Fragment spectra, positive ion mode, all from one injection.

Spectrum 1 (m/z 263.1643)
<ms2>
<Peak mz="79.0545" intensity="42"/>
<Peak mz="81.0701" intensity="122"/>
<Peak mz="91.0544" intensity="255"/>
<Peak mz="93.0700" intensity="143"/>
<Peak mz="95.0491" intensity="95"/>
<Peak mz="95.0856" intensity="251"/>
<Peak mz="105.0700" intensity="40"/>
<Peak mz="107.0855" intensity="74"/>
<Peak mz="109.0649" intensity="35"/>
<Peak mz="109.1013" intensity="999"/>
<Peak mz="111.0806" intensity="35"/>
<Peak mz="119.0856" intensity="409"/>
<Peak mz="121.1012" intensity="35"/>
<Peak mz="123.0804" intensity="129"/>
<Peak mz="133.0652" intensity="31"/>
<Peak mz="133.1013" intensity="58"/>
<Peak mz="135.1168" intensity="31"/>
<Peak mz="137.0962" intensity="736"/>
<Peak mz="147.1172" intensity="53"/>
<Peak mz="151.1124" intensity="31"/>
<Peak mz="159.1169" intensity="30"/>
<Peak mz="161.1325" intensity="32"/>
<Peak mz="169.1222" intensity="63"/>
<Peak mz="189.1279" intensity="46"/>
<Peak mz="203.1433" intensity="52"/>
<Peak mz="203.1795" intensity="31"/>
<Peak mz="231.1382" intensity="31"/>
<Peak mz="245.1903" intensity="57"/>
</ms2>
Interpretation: The ion is C16H23O3+. Estimated probability 1.00. Retention time: 10.5 min.
Fragment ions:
- 79.0545 = C6H7+
- 81.0701 = C6H9+
- 91.0544 = C7H7+
- 93.0700 = C7H9+
- 95.0491 = C6H7O+
- 95.0856 = C7H11+
- 107.0855 = C8H11+
- 109.1013 = C8H13+
- 119.0856 = C9H11+
- 123.0804 = C8H11O+
- 133.1013 = C10H13+
- 137.0962 = C9H13O+
- 147.1172 = C11H15+
- 169.1222 = C10H17O2+ (loss of C6H6O)
- 189.1279 = C13H17O+ (loss of C3H6O2)
- 203.1433 = C14H19O+ (loss of C2H4O2)

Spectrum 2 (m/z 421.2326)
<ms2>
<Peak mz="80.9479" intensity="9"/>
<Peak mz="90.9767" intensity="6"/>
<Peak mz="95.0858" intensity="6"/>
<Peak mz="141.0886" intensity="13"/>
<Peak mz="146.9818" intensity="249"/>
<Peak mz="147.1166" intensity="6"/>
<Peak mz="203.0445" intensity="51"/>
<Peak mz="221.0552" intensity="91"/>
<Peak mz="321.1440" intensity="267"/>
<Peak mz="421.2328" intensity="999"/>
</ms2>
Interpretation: Ion C18H39NaO7P+, likely [M+Na]+ of C18H39O7P; structure open. Class: Organic phosphoric acids and derivatives. Estimated probability 1.00. Retention time: 10.5 min.
Fragment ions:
- 141.0886 = C6H14NaO2+
- 146.9818 = C2H5NaO4P+
- 203.0445 = C6H13NaO4P+
- 221.0552 = C6H15NaO5P+
- 321.1440 = C12H27NaO6P+
- 421.2328 = C18H39NaO7P+ precursor
Structure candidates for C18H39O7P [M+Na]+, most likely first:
- 0.17 Tri(butoxyethyl)phosphate, CCCCOCCOP(=O)(OCCOCCCC)OCCOCCCC
- 0.83 something else

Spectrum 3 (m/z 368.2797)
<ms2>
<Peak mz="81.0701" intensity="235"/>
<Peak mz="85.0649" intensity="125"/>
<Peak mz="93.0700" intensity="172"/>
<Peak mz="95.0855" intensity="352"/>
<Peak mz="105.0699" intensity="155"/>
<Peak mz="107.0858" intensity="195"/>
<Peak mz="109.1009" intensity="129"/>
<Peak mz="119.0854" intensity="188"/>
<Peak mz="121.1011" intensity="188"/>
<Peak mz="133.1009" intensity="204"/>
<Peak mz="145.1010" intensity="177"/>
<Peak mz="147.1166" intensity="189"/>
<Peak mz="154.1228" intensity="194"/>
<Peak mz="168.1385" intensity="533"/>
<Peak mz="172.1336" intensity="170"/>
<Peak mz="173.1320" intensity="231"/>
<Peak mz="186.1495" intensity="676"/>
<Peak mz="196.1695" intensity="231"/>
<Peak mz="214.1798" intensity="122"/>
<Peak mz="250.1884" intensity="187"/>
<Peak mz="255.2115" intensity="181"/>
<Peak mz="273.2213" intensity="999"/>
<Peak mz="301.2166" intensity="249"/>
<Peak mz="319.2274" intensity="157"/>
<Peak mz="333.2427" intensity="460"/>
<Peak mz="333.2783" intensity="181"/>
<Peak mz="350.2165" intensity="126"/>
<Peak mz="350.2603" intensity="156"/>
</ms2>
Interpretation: The ion is C21H38NO4+. Class: Prenol lipids. Estimated probability 1.00. Retention time: 10.5 min.
Fragment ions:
- 81.0701 = C6H9+
- 85.0649 = C5H9O+
- 93.0700 = C7H9+
- 95.0855 = C7H11+
- 105.0699 = C8H9+
- 107.0858 = C8H11+
- 109.1009 = C8H13+
- 119.0854 = C9H11+
- 121.1011 = C9H13+
- 133.1009 = C10H13+
- 145.1010 = C11H13+
- 147.1166 = C11H15+
- 154.1228 = C9H16NO+
- 168.1385 = C10H18NO+
- 172.1336 = C9H18NO2+
- 173.1320 = C13H17+
- 186.1495 = C10H20NO2+
- 196.1695 = C12H22NO+
- 214.1798 = C12H24NO2+
- 255.2115 = C19H27+
- 273.2213 = C19H29O+ (loss of C2H9NO3)
- 301.2166 = C20H29O2+ (loss of CH9NO2)
- 319.2274 = C20H31O3+ (loss of CH7NO)
- 333.2427 = C21H33O3+ (loss of H2O + NH3)

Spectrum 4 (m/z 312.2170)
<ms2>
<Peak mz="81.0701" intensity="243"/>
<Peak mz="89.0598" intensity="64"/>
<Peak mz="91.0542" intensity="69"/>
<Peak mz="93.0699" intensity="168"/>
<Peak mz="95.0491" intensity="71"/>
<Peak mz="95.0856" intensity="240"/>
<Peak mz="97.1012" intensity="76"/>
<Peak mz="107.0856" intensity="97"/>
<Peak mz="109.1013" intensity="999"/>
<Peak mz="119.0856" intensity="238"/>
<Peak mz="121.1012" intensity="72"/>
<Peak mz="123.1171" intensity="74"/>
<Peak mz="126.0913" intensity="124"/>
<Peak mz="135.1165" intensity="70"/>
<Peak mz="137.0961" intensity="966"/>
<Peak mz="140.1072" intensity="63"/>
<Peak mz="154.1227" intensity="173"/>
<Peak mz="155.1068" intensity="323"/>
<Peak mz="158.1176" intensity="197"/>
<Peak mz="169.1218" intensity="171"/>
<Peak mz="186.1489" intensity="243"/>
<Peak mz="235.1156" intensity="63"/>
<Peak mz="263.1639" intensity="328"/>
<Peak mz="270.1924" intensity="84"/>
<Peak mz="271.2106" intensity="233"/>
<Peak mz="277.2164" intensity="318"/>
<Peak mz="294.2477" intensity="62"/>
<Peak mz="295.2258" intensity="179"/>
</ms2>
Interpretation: The ion is C17H30NO4+. Estimated probability 1.00. Retention time: 10.5 min.
Fragment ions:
- 81.0701 = C6H9+
- 91.0542 = C7H7+
- 93.0699 = C7H9+
- 95.0491 = C6H7O+
- 95.0856 = C7H11+
- 97.1012 = C7H13+
- 107.0856 = C8H11+
- 109.1013 = C8H13+
- 119.0856 = C9H11+
- 121.1012 = C9H13+
- 123.1171 = C9H15+
- 135.1165 = C10H15+
- 137.0961 = C9H13O+
- 154.1227 = C9H16NO+
- 155.1068 = C9H15O2+
- 158.1176 = C8H16NO2+
- 169.1218 = C10H17O2+
- 186.1489 = C10H20NO2+
- 263.1639 = C16H23O3+ (loss of CH7NO)

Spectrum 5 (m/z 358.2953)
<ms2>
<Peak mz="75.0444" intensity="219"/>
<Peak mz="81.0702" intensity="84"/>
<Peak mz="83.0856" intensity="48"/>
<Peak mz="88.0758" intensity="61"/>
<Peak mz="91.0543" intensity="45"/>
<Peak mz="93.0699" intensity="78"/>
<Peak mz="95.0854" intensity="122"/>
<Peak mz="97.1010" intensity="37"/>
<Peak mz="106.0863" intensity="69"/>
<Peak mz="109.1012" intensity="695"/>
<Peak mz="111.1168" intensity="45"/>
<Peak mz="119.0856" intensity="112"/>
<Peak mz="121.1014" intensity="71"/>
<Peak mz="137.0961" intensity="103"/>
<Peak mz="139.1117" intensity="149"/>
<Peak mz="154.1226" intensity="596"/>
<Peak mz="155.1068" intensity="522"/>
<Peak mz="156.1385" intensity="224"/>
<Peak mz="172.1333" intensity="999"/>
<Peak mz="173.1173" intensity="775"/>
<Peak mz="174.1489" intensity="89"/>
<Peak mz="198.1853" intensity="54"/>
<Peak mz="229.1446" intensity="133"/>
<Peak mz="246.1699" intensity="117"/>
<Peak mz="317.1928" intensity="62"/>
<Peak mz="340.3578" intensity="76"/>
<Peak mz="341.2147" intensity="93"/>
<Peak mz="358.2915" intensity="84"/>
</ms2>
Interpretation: The ion is C20H40NO4+. Estimated probability 0.93. Retention time: 10.6 min.
Fragment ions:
- 75.0444 = C3H7O2+
- 81.0702 = C6H9+
- 83.0856 = C6H11+
- 88.0758 = C4H10NO+
- 91.0543 = C7H7+
- 93.0699 = C7H9+
- 95.0854 = C7H11+
- 106.0863 = C4H12NO2+
- 109.1012 = C8H13+
- 111.1168 = C8H15+
- 119.0856 = C9H11+
- 121.1014 = C9H13+
- 137.0961 = C9H13O+
- 139.1117 = C9H15O+
- 154.1226 = C9H16NO+
- 155.1068 = C9H15O2+
- 156.1385 = C9H18NO+
- 172.1333 = C9H18NO2+
- 173.1173 = C9H17O3+
- 174.1489 = C9H20NO2+
- 198.1853 = C12H24NO+
- 229.1446 = C12H21O4+
- 246.1699 = C12H24NO4+
- 358.2915 = C20H40NO4+ precursor

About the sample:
Source given for the study: environmental samples
MS platform: Q Exactive
Study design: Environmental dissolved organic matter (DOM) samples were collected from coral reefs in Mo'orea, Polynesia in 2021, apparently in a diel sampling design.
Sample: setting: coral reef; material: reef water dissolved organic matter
Title: Moorea2021 Diel PearlJam Recharge
